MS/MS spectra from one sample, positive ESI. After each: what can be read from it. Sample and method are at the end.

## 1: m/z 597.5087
{81.0688, 13} <C6H9+>
{83.0845, 36} <C6H11+>
{95.0844, 19} <C7H11+>
{97.1000, 44} <C7H13+>
{109.0997, 13} <C8H13+>
{111.1154, 28} <C8H15+>
{123.1155, 12} <C9H15+>
{125.1310, 22} <C9H17+>
{133.0995, 14} <C10H13+>
{139.1474, 12} <C10H19+>
{147.1151, 14} <C11H15+>
{165.1263, 14} <C11H17O+>
{245.2256, 41} <C18H29+>
{263.2360, 100} <C18H31O+>
{264.2394, 18}
{281.2466, 61} <C18H33O2+>
{282.2504, 12}
{595.3793, 25}
The ion is C36H69O6+. Elutes at 4.6 min.

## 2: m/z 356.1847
{95.0862, 2}
{152.0349, 3}
{162.0111, 3}
{168.0841, 2}
{184.0769, 3}
{227.0918, 3} <C14H13NO2+•>
{240.1381, 3} <C16H18NO+>
{254.1143, 7} <C16H16NO2+>
{270.1122, 4} <C16H16NO3+ loss of C5H10O>
{273.1011, 2}
{280.1318, 2} <C18H18NO2+ loss of C3H8O2>
{282.1114, 9} <C17H16NO3+ loss of C4H10O>
{283.1151, 5}
{294.1910, 2}
{300.1218, 6} <C17H18NO4+ loss of C4H8>
{338.1731, 19} <C21H24NO3+ loss of H2O>
{339.1752, 2}
{356.1849, 100} <precursor>
The ion is C21H26NO4+. Elutes at 5.2 min.

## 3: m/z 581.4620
{83.0851, 5} <C6H11+>
{85.1002, 15} <C6H13+>
{87.0436, 5} <C4H7O2+>
{89.0587, 100}
{111.1159, 7} <C8H15+>
{131.0696, 5} <C6H11O3+>
{133.0845, 81}
{134.0884, 5}
{177.1113, 38}
{211.2415, 8} <C15H31+>
{212.2446, 5}
{221.1363, 10}
{239.1464, 5} <C10H23O6+>
{283.1726, 7} <C12H27O7+>
{299.2938, 12} <C19H39O2+>
{343.3207, 6}
{371.2242, 9} <C16H35O9+>
{581.4627, 10} <precursor>
Ion C31H65O9+, likely [M+H]+ of C31H64O9; structure open. Elutes at 5.6 min.
Structure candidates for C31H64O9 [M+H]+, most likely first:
CCCCCCCCCCCCCCCOCCOCCOCCOCCOCCOCCOCCOCCO: 38%
not listed: 62%

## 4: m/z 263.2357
{79.0530, 5} <C6H7+>
{81.0697, 22} <C6H9+>
{91.0525, 5} <C7H7+>
{93.0693, 5} <C7H9+>
{95.0852, 24} <C7H11+>
{97.0633, 5} <C6H9O+>
{105.0685, 6} <C8H9+>
{109.1003, 18} <C8H13+>
{119.0840, 11} <C9H11+>
{121.0998, 8} <C9H13+>
{123.1149, 12} <C9H15+>
{135.1145, 6}
{137.1312, 6} <C10H17+>
{147.1150, 12} <C11H15+>
{163.1462, 6} <C12H19+>
{245.2252, 43} <C18H29+ loss of H2O>
{246.2291, 7}
{263.2349, 100} <precursor>
The ion is C18H31O+. May be an in-source fragment of scan 1. Elutes at 4.6 min.

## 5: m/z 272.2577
{81.0676, 3}
{82.0635, 4} <C5H8N+>
{83.0845, 9} <C6H11+>
{93.0701, 5} <C7H9+>
{95.0850, 15} <C7H11+>
{96.0897, 3}
{102.0923, 3}
{109.0994, 10} <C8H13+>
{151.1448, 14}
{170.1020, 3}
{211.2306, 3}
{224.2354, 4} <C15H30N+ loss of CH4O2>
{241.1329, 3}
{244.2774, 3}
{251.2118, 2}
{254.2045, 3}
{254.2470, 100} <C16H32NO+ loss of H2O>
{255.2514, 12}
The ion is C16H34NO2+. Elutes at 4.1 min.

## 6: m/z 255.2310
{81.0691, 22} <C6H9+>
{83.0846, 36} <C6H11+>
{85.0997, 21} <C6H13+>
{97.0635, 19} <C6H9O+>
{97.1002, 38} <C7H13+>
{111.0792, 20} <C7H11O+>
{111.1149, 17} <C8H15+>
{121.1008, 20} <C9H13+>
{125.0944, 22} <C8H13O+>
{135.1159, 26} <C10H15+>
{139.1106, 25} <C9H15O+>
{149.1312, 21}
{153.1251, 29}
{163.1466, 30}
{167.1414, 26} <C11H19O+ loss of C5H12O>
{181.1572, 22} <C12H21O+ loss of C4H10O>
{219.2091, 100} <C16H27+ loss of 2 H2O>
{237.2210, 69} <C16H29O+ loss of H2O>
The ion is C16H31O2+. Elutes at 4.3 min.

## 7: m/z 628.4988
{85.1011, 13} <C6H13+>
{89.0585, 60} <C4H9O2+>
{117.0879, 7}
{133.0848, 66} <C6H13O3+>
{177.1105, 45} <C8H17O4+>
{197.2235, 9} <C14H29+>
{221.1366, 14} <C10H21O5+>
{241.2510, 8} <C16H33O+>
{285.2780, 24} <C18H37O2+>
{286.2780, 6}
{309.1880, 7} <C14H29O7+>
{327.2042, 6}
{329.3021, 20} <C20H41O3+>
{415.2528, 22} <C18H39O10+>
{611.4711, 94} <C32H67O10+ loss of NH3>
{612.4767, 28}
{613.4753, 8}
{628.4999, 100} <precursor>
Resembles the [M+NH4]+ spectrum of Polidocanol (CCCCCCCCCCCCOCCOCCOCCOCCOCCOCCOCCOCCOCCO, m/z 600.4681); the precursor differs by +C2H4. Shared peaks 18, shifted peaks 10. So [M+NH4]+ of C32H66O10. The scaffold is a hypothesis. Elutes at 5.2 min.

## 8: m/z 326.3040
{79.0530, 2} <C6H7+>
{81.0686, 4} <C6H9+>
{83.0842, 4} <C6H11+>
{93.0678, 1}
{95.0834, 3}
{97.0996, 3} <C7H13+>
{111.1160, 1} <C8H15+>
{121.0994, 1} <C9H13+>
{123.1126, 2}
{135.1160, 2} <C10H15+>
{139.1107, 1} <C9H15O+>
{149.1334, 2}
{247.2409, 3} <C18H31+ loss of C2H9NO2>
{265.2499, 6} <C18H33O+ loss of C2H7NO>
{308.2936, 9} <C20H38NO+ loss of H2O>
{309.2786, 15} <C20H37O2+ loss of NH3>
{310.2804, 4}
{326.3034, 100} <precursor>
The ion is C20H40NO2+. Class: Organonitrogen compounds. Elutes at 5.4 min.

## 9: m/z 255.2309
{83.0487, 30} <C5H7O+>
{83.0838, 37} <C6H11+>
{95.0848, 19} <C7H11+>
{96.0881, 14}
{97.0648, 30} <C6H9O+>
{97.0993, 29} <C7H13+>
{121.0997, 19} <C9H13+>
{123.1149, 21} <C9H15+>
{135.1130, 24}
{137.1312, 20} <C10H17+>
{139.1099, 100} <C9H15O+>
{149.1265, 36}
{157.1202, 37} <C9H17O2+ loss of C7H14>
{164.1496, 17}
{185.1498, 17}
{193.1949, 26} <C14H25+ loss of C2H6O2>
{219.2071, 81}
{237.2215, 64}
The ion is C16H31O2+. Elutes at 5.9 min.

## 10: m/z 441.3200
{85.1012, 22} <C6H13+>
{89.0593, 50}
{93.0691, 9} <C7H9+>
{119.0487, 9} <C8H7O+>
{119.0793, 9}
{121.0632, 55} <C8H9O+>
{127.1461, 12} <C9H19+>
{133.0849, 45}
{165.0907, 59} <C10H13O2+>
{183.0424, 10}
{209.1168, 24} <C12H17O3+>
{227.1342, 10}
{247.2072, 11}
{248.2089, 13}
{291.2315, 23} <C19H31O2+>
{315.1788, 100} <C16H27O6+>
{316.1854, 20}
{439.2648, 48}
Ion C25H45O6+, likely [M+H]+ of C25H44O6; structure open. Elutes at 4.7 min.
Structure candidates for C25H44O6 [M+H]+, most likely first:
CCCCCCC(C)(C)c1ccc(OCCOCCOCCOCCOCCO)cc1: 23%
CCCCCCCCCc1ccc(OCCOCCOCCOCCOCCO)cc1: 22%
not listed: 55%

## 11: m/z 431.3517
{95.0847, 3}
{97.0996, 4}
{111.0790, 3}
{123.0814, 6}
{123.1160, 3}
{151.0740, 100} <C9H11O2+>
{152.0769, 9}
{165.0915, 3}
{177.0910, 5}
{191.1062, 8} <C12H15O2+>
{203.1050, 5} <C13H15O2+>
{205.1200, 5} <C13H17O2+>
{217.1226, 6}
{221.1158, 8} <C13H17O3+>
{231.1367, 4}
{413.3389, 5} <C28H45O2+ loss of H2O>
{414.3430, 3}
{431.3517, 52} <precursor>
The ion is C28H47O3+. Elutes at 5.4 min.

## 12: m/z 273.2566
{81.0690, 42} <C6H9+>
{91.0545, 16} <C7H7+>
{95.0844, 23} <C7H11+>
{107.0854, 43} <C8H11+>
{121.1006, 38} <C9H13+>
{135.1175, 19}
{147.1158, 14} <C11H15+>
{149.1306, 52} <C11H17+>
{150.1394, 15}
{161.1336, 49}
{163.1451, 32}
{175.1477, 28} <C13H19+ loss of C7H14>
{177.1652, 22}
{191.1797, 27}
{203.1768, 35} <C15H23+ loss of C5H10>
{217.1918, 24}
{218.1976, 16}
{273.2558, 100} <precursor>
The ion is C20H33+. Elutes at 6.2 min.

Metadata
Species: Homo sapiens
MS platform: maXis
Sample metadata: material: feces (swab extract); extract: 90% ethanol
Title: AMG 500 09202016
Tags: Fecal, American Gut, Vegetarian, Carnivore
